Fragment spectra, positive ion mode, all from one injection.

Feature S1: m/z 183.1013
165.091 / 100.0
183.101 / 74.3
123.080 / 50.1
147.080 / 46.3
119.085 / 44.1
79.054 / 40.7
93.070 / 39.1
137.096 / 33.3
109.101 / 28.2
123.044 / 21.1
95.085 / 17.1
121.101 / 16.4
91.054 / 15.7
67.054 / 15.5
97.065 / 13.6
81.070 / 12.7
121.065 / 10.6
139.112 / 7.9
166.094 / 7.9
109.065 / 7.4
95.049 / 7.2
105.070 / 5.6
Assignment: Level 3: related to the [M+H]+ ion of Loliolide, CC1(C)CC(O)CC2(C)OC(=O)C=C12, with -CH2 (-14.0157 Da). (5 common, 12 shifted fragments) Likely C10H14O3, observed as [M+H]+. The link is tentative. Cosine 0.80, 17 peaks. RT = 1.3 min.
Peak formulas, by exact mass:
67.054 C5H7+
79.054 C6H7+
81.070 C6H9+
91.054 C7H7+ (loss of C3H8O3)
93.070 C7H9+ (loss of C3H6O3)
95.049 C6H7O+ (loss of C4H8O2)
95.085 C7H11+ (loss of C3H4O3)
105.070 C8H9+ (loss of C2H6O3)
109.065 C7H9O+ (loss of C3H6O2)
109.101 C8H13+ (loss of C2H2O3)
119.085 C9H11+ (loss of CH2O2 + H2O)
121.065 C8H9O+ (loss of C2H6O2)
123.044 C7H7O2+ (loss of C3H8O)
123.080 C8H11O+ (loss of C2H4O2)
137.096 C9H13O+ (loss of CH2O2)
147.080 C10H11O+ (loss of 2 H2O)
165.091 C10H13O2+ (loss of H2O)
183.101 C10H15O3+ precursor

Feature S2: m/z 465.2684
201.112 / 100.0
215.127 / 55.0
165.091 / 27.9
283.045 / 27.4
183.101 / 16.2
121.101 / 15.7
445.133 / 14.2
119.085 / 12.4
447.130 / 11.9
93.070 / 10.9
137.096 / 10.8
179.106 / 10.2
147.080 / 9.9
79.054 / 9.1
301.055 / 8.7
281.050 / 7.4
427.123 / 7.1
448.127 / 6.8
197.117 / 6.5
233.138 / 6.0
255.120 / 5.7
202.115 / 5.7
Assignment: Composition C22H41O10+; not identified further. RT = 1.3 min.
Peak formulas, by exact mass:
79.054 C6H7+
93.070 C7H9+
119.085 C9H11+
137.096 C9H13O+
147.080 C10H11O+
165.091 C10H13O2+
179.106 C11H15O2+
183.101 C10H15O3+
197.117 C11H17O3+
201.112 C10H17O4+
215.127 C11H19O4+
233.138 C11H21O5+
281.050 C9H13O10+

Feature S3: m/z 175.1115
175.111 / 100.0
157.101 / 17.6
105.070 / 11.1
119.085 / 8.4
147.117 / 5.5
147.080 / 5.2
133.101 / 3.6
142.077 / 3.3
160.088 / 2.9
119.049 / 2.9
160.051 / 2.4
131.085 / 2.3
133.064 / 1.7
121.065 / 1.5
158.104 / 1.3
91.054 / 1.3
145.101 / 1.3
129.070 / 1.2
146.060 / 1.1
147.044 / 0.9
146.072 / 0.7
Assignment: Composition C12H15O+; not identified further. May be an in-source fragment. RT = 3.0 min.
Peak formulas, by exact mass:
91.054 C7H7+ (loss of C5H8O)
105.070 C8H9+ (loss of C4H6O)
119.049 C8H7O+ (loss of C4H8)
119.085 C9H11+ (loss of C3H4O)
121.065 C8H9O+ (loss of C4H6)
129.070 C10H9+ (loss of C2H6O)
131.085 C10H11+ (loss of C2H4O)
133.064 C9H9O+ (loss of C3H6)
133.101 C10H13+ (loss of C2H2O)
142.077 C11H10+•
145.101 C11H13+ (loss of CH2O)
147.080 C10H11O+ (loss of C2H4)
147.117 C11H15+ (loss of CO)
157.101 C12H13+ (loss of H2O)
160.088 C11H12O+•
175.111 C12H15O+ precursor

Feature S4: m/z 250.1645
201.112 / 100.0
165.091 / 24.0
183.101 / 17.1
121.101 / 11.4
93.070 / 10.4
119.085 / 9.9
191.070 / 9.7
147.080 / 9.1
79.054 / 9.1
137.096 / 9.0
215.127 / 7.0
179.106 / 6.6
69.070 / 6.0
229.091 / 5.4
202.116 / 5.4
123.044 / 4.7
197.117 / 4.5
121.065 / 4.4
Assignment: Ion C11H24NO5+, likely [M+NH4]+ of C11H20O5; structure open. RT = 1.1 min.
Peak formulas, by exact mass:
69.070 C5H9+
79.054 C6H7+
93.070 C7H9+
119.085 C9H11+
121.065 C8H9O+
123.044 C7H7O2+
137.096 C9H13O+
147.080 C10H11O+
165.091 C10H13O2+ (loss of CH11NO3)
179.106 C11H15O2+ (loss of H9NO3)
183.101 C10H15O3+ (loss of CH9NO2)
197.117 C11H17O3+ (loss of 2 H2O + NH3)
201.112 C10H17O4+ (loss of CH7NO)
215.127 C11H19O4+ (loss of H2O + NH3)

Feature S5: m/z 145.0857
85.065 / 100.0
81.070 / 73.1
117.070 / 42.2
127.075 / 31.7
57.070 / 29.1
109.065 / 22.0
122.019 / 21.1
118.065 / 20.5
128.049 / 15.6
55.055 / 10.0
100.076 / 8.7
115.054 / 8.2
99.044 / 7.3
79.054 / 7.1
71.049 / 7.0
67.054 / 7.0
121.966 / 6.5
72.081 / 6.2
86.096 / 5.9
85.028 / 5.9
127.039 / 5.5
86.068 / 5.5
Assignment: Ion C7H13O3+, likely [M+H]+ of C7H12O3; structure open. RT = 0.7 min.
Peak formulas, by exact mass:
55.055 C4H7+ (loss of C3H6O3)
57.070 C4H9+ (loss of C3H4O3)
67.054 C5H7+ (loss of C2H6O3)
71.049 C4H7O+ (loss of C3H6O2)
79.054 C6H7+ (loss of CH6O3)
81.070 C6H9+ (loss of CH2O2 + H2O)
85.028 C4H5O2+ (loss of C3H8O)
85.065 C5H9O+ (loss of C2H4O2)
99.044 C5H7O2+ (loss of C2H6O)
109.065 C7H9O+ (loss of 2 H2O)
127.075 C7H11O2+ (loss of H2O)

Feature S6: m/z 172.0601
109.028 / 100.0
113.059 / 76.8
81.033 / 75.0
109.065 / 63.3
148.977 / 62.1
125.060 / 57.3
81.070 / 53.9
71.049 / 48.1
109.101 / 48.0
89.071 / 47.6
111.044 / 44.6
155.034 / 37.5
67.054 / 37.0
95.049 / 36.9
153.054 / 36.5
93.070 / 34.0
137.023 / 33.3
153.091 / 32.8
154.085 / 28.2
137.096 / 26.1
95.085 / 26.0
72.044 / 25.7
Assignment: Composition C7H10NO4+; not identified further. RT = 1.0 min.
Peak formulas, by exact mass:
67.054 C5H7+
71.049 C4H7O+
81.033 C5H5O+ (loss of C2H5NO3)
81.070 C6H9+ (loss of CHNO4)
95.049 C6H7O+ (loss of CH3NO3)
109.028 C6H5O2+ (loss of CH5NO2)
111.044 C6H7O2+ (loss of CH3NO2)
113.059 C6H9O2+ (loss of CHNO2)
137.023 C7H5O3+ (loss of H2O + NH3)
155.034 C7H7O4+ (loss of NH3)

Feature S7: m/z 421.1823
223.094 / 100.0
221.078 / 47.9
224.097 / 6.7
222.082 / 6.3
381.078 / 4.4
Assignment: Ion C20H30NaO8+, likely [M+Na]+ of C20H30O8; structure open. Class: Macrolides and analogues. RT = 2.0 min.
Peak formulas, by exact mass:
221.078 C10H14NaO4+
223.094 C10H16NaO4+
Possible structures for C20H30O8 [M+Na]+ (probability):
CC(O)CC1CCC(=O)C=CC(=O)OC(CC(C)O)CCC(O)C=CC(=O)O1 (in silico), p=0.17
none of these, p=0.83

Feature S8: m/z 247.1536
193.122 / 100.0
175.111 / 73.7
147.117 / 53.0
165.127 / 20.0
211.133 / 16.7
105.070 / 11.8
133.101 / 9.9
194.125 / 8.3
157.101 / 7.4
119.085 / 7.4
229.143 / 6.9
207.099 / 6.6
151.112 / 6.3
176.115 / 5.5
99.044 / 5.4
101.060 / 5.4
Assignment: Ion C12H23O5+, likely [M+H]+ of C12H22O5; structure open. RT = 3.0 min.
Peak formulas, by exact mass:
99.044 C5H7O2+
101.060 C5H9O2+
105.070 C8H9+
119.085 C9H11+
133.101 C10H13+
147.117 C11H15+
151.112 C10H15O+ (loss of C2H8O4)
157.101 C12H13+ (loss of H10O5)
165.127 C11H17O+ (loss of CH6O4)
175.111 C12H15O+ (loss of H8O4)
193.122 C12H17O2+ (loss of 3 H2O)
211.133 C12H19O3+ (loss of 2 H2O)
229.143 C12H21O4+ (loss of H2O)
Possible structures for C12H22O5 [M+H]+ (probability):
6-hydroxydodecanedioic acid, O=C(O)CCCCCC(O)CCCCC(=O)O, p=0.12
5-hydroxydodecanedioic acid, O=C(O)CCCCCCC(O)CCCC(=O)O, p=0.07
none of these, p=0.81

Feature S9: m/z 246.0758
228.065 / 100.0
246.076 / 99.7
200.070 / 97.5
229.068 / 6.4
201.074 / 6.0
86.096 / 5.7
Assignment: Ion C13H12NO4+, likely [M+H]+ of C13H11NO4; structure open. RT = 2.1 min.
Peak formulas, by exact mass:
200.070 C12H10NO2+ (loss of CH2O2)
228.065 C13H10NO3+ (loss of H2O)
246.076 C13H12NO4+ precursor

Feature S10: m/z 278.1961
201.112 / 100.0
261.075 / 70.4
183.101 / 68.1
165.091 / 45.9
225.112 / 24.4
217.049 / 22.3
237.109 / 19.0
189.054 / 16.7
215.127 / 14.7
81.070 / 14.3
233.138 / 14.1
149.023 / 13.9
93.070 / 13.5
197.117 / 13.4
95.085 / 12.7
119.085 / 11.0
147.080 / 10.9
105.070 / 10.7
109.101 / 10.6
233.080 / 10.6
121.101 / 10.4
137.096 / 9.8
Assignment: Composition C13H28NO5+; not identified further. Another ion of the same compound would help confirm this. RT = 2.6 min.
Peak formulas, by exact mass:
81.070 C6H9+
93.070 C7H9+
95.085 C7H11+
105.070 C8H9+
109.101 C8H13+
119.085 C9H11+
137.096 C9H13O+
147.080 C10H11O+
165.091 C10H13O2+
183.101 C10H15O3+ (loss of C3H13NO2)
197.117 C11H17O3+ (loss of C2H11NO2)
201.112 C10H17O4+ (loss of C3H11NO)
215.127 C11H19O4+ (loss of C2H9NO)
233.138 C11H21O5+ (loss of C2H7N)

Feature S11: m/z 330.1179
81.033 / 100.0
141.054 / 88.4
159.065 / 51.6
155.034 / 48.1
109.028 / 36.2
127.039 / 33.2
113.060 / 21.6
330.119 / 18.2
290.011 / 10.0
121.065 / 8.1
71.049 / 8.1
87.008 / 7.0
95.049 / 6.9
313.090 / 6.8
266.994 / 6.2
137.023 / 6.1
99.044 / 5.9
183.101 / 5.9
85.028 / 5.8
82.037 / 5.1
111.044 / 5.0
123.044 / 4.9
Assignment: Composition C14H20NO8+; not identified further. RT = 2.5 min.
Peak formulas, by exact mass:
71.049 C4H7O+
81.033 C5H5O+
85.028 C4H5O2+
87.008 C3H3O3+
95.049 C6H7O+
99.044 C5H7O2+
109.028 C6H5O2+
111.044 C6H7O2+
113.060 C6H9O2+
121.065 C8H9O+
123.044 C7H7O2+
127.039 C6H7O3+
137.023 C7H5O3+
141.054 C7H9O3+
155.034 C7H7O4+
159.065 C7H11O4+
183.101 C10H15O3+
313.090 C14H17O8+ (loss of NH3)
330.119 C14H20NO8+ precursor

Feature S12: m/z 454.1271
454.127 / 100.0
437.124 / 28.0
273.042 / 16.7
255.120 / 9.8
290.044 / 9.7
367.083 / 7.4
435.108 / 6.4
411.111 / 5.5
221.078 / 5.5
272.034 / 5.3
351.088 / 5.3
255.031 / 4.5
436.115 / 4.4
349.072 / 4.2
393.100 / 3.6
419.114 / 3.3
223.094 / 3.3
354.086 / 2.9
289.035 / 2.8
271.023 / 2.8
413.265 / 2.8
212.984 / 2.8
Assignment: Precursor ion composition C20H17FN7O5+; no structure assigned. RT = 1.1 min.
Peak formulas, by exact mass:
221.078 C8H9N6O2+
273.042 C12H6FN4O3+
349.072 C16H8FN7O2+•
351.088 C18H12FN4O3+
367.083 C18H12FN4O4+ (loss of C2H5N3O)
419.114 C20H14FN7O3+•
435.108 C20H14FN7O4+•
436.115 C20H15FN7O4+ (loss of H2O)
437.124 C20H16FN7O4+•
454.127 C20H17FN7O5+ precursor

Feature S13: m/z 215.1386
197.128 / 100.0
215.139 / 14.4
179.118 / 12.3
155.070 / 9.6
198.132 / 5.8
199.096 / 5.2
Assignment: Tentative: Dethiobiotin (C10H18N2O3, [M+H]+), N1C(=O)NC(CCCCCC(=O)O)C1C, or a close isomer. RT = 2.9 min.
Peak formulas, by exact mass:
179.118 C10H15N2O+ (loss of 2 H2O)
197.128 C10H17N2O2+ (loss of H2O)
215.139 C10H19N2O3+ precursor

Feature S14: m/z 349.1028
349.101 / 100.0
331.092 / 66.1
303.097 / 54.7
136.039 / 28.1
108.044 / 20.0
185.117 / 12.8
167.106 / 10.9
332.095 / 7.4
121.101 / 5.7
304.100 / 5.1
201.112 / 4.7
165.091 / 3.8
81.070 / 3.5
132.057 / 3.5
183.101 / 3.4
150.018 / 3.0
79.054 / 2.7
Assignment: Composition C16H17N2O7+; not identified further. RT = 1.4 min.
Peak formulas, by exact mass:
79.054 C6H7+
81.070 C6H9+
108.044 C6H6NO+
136.039 C7H6NO2+
150.018 C7H4NO3+
165.091 C10H13O2+
303.097 C15H15N2O5+ (loss of CH2O2)
331.092 C16H15N2O6+ (loss of H2O)
349.101 C16H17N2O7+ precursor

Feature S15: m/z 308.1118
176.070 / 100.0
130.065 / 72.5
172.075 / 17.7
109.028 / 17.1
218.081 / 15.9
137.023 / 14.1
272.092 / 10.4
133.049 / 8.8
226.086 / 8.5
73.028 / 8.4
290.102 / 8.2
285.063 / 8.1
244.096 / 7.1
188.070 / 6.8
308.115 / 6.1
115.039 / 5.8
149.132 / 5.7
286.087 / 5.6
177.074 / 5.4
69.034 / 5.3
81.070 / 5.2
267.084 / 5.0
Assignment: Ion C15H18NO6+, likely [M+H]+ of C15H17NO6; structure open. Class: Nucleoside and nucleotide analogues. RT = 2.8 min.
Peak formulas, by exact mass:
69.034 C4H5O+
73.028 C3H5O2+
81.070 C6H9+
109.028 C6H5O2+
115.039 C5H7O3+
130.065 C9H8N+
133.049 C5H9O4+
137.023 C7H5O3+
172.075 C11H10NO+
176.070 C10H10NO2+
188.070 C11H10NO2+
218.081 C12H12NO3+ (loss of C3H6O3)
226.086 C14H12NO2+ (loss of CH6O4)
244.096 C14H14NO3+ (loss of CH2O2 + H2O)
272.092 C15H14NO4+ (loss of 2 H2O)
290.102 C15H16NO5+ (loss of H2O)
308.115 C15H18NO6+ precursor

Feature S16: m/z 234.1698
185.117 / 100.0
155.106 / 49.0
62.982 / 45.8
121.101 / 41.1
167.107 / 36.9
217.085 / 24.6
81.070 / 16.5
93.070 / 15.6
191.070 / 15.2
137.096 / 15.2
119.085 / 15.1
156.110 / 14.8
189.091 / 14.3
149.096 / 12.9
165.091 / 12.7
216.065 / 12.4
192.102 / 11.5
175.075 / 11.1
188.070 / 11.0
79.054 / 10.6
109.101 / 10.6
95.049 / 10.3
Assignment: Ion C11H24NO4+, likely [M+NH4]+ of C11H20O4; structure open. RT = 2.7 min.
Peak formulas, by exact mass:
79.054 C6H7+
81.070 C6H9+
93.070 C7H9+
95.049 C6H7O+
109.101 C8H13+
119.085 C9H11+
137.096 C9H13O+ (loss of C2H11NO3)
149.096 C10H13O+ (loss of CH11NO3)
155.106 C9H15O2+ (loss of C2H9NO2)
167.107 C10H15O2+ (loss of CH9NO2)
185.117 C10H17O3+ (loss of CH7NO)

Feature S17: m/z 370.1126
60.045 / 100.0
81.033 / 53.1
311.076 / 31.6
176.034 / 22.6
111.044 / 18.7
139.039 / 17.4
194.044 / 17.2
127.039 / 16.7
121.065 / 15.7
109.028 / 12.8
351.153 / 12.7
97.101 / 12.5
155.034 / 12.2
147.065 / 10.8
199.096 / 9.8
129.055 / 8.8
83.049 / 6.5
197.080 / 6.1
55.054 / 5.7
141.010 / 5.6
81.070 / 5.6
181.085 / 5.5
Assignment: Formula only (level 4): ion C16H20NO9+; adduct uncertain. RT = 2.8 min.
Peak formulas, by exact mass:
55.054 C4H7+
81.033 C5H5O+
81.070 C6H9+
83.049 C5H7O+
97.101 C7H13+
109.028 C6H5O2+
111.044 C6H7O2+
121.065 C8H9O+
127.039 C6H7O3+
129.055 C6H9O3+
139.039 C7H7O3+
147.065 C6H11O4+
155.034 C7H7O4+
176.034 C9H6NO3+
181.085 C10H13O3+
194.044 C9H8NO4+
197.080 C10H13O4+
199.096 C10H15O4+
311.076 C14H15O8+ (loss of C2H5NO)

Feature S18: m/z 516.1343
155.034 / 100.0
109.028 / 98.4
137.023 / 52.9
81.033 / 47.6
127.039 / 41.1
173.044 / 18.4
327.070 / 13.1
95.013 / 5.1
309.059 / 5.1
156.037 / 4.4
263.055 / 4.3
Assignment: Ion C21H26NO14+, likely [M+NH4]+ of C21H22O14; structure open. RT = 3.0 min.
Peak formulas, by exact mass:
81.033 C5H5O+
95.013 C5H3O2+
109.028 C6H5O2+
127.039 C6H7O3+
137.023 C7H5O3+
155.034 C7H7O4+
173.044 C7H9O5+
263.055 C13H11O6+
309.059 C14H13O8+
327.070 C14H15O9+

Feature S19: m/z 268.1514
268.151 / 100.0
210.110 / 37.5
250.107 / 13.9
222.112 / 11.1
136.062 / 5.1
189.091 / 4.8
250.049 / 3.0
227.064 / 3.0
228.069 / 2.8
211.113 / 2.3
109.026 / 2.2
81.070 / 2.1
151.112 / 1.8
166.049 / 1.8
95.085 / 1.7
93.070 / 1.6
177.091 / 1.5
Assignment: Ion C12H23NNaO4+, likely [M+Na]+ of C12H23NO4; structure open. Another ion of the same compound would help confirm this. RT = 2.5 min.
Peak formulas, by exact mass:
81.070 C6H9+
93.070 C7H9+
95.085 C7H11+
109.026 C4H6NaO2+
151.112 C10H15O+
177.091 C11H13O2+ (loss of CH10NNaO2)
210.110 C9H17NNaO3+ (loss of C3H6O)
268.151 C12H23NNaO4+ precursor

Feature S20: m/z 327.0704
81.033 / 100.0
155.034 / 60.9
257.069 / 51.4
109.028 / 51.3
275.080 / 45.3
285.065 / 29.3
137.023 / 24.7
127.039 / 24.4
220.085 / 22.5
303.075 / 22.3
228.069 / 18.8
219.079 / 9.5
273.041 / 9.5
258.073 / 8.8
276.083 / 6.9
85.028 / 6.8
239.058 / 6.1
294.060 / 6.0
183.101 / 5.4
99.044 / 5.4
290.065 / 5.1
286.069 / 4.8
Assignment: Composition C14H15O9+; not identified further. Another ion of the same compound would help confirm this. RT = 2.2 min.
Peak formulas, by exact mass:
81.033 C5H5O+
85.028 C4H5O2+
99.044 C5H7O2+
109.028 C6H5O2+
127.039 C6H7O3+
137.023 C7H5O3+
155.034 C7H7O4+

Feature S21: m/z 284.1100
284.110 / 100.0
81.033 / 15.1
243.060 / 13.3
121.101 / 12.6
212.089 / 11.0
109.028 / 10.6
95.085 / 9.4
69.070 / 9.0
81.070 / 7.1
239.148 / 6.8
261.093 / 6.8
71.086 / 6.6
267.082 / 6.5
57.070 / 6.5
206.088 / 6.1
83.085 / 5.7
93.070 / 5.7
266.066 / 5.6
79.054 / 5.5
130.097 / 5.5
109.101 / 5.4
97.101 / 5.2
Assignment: Composition C11H19NNaO6+; not identified further. Another ion of the same compound would help confirm this. RT = 0.8 min.
Peak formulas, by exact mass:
57.070 C4H9+
69.070 C5H9+
71.086 C5H11+
79.054 C6H7+
81.033 C5H5O+
81.070 C6H9+
83.085 C6H11+
93.070 C7H9+
95.085 C7H11+
97.101 C7H13+
109.028 C6H5O2+
109.101 C8H13+
212.089 C8H15NNaO4+ (loss of C3H4O2)
284.110 C11H19NNaO6+ precursor

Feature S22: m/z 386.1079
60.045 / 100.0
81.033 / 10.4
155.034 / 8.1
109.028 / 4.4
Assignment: Level 4: C16H20NO10+. RT = 2.1 min.
Peak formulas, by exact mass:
81.033 C5H5O+
109.028 C6H5O2+
155.034 C7H7O4+

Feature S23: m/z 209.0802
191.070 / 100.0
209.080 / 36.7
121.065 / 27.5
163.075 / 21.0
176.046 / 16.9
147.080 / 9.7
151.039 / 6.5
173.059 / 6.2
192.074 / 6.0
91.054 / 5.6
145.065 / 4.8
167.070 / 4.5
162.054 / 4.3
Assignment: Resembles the [M+H]+ spectrum of 1-[4-hydroxy-3-(2-hydroxyethyl)phenyl]ethanone (CC(=O)c1ccc(O)c(CCO)c1, m/z 181.0859); the precursor differs by +CO. (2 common, 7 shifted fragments) Likely C11H12O4, observed as [M+H]+. The link is tentative. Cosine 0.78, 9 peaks. RT = 1.3 min.
Peak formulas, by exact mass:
91.054 C7H7+
121.065 C8H9O+ (loss of C3H4O3)
145.065 C10H9O+ (loss of CH2O2 + H2O)
163.075 C10H11O2+ (loss of CH2O2)
173.059 C11H9O2+ (loss of 2 H2O)
176.046 C10H8O3+•
191.070 C11H11O3+ (loss of H2O)
209.080 C11H13O4+ precursor

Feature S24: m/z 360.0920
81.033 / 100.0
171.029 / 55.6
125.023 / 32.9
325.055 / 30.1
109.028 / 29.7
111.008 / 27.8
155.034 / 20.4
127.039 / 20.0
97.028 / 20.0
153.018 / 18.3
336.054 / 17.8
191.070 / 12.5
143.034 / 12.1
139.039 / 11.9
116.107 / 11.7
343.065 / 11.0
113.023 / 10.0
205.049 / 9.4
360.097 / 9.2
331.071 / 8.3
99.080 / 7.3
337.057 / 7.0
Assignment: Tentative composition C14H18NO10+. RT = 0.9 min.
Peak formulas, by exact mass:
81.033 C5H5O+
97.028 C5H5O2+
99.080 C6H11O+
109.028 C6H5O2+
111.008 C5H3O3+
113.023 C5H5O3+
125.023 C6H5O3+
127.039 C6H7O3+
139.039 C7H7O3+
143.034 C6H7O4+
153.018 C7H5O4+
155.034 C7H7O4+
171.029 C7H7O5+
191.070 C11H11O3+
205.049 C11H9O4+
325.055 C14H13O9+ (loss of H2O + NH3)
343.065 C14H15O10+ (loss of NH3)

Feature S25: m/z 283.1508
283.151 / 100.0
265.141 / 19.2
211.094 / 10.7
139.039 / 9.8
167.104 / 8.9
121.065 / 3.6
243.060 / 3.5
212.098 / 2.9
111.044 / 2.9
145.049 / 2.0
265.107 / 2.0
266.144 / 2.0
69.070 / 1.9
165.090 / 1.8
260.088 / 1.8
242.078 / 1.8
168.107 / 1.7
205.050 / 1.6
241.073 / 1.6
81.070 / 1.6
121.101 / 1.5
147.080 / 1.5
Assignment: Ion C13H24NaO5+, likely [M+Na]+ of C13H24O5; structure open. RT = 2.6 min.
Peak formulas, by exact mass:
69.070 C5H9+
81.070 C6H9+
111.044 C6H7O2+
121.065 C8H9O+
139.039 C7H7O3+
145.049 C6H9O4+
147.080 C10H11O+
165.090 C10H13O2+
167.104 C8H16NaO2+
211.094 C9H16NaO4+ (loss of C4H8O)
265.141 C13H22NaO4+ (loss of H2O)
283.151 C13H24NaO5+ precursor

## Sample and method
Species: Alternaria
MS platform: Q Exactive
Sample: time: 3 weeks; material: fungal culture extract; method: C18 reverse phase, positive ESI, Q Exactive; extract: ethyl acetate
Study: Chemical and Genetic Fungal Diversity
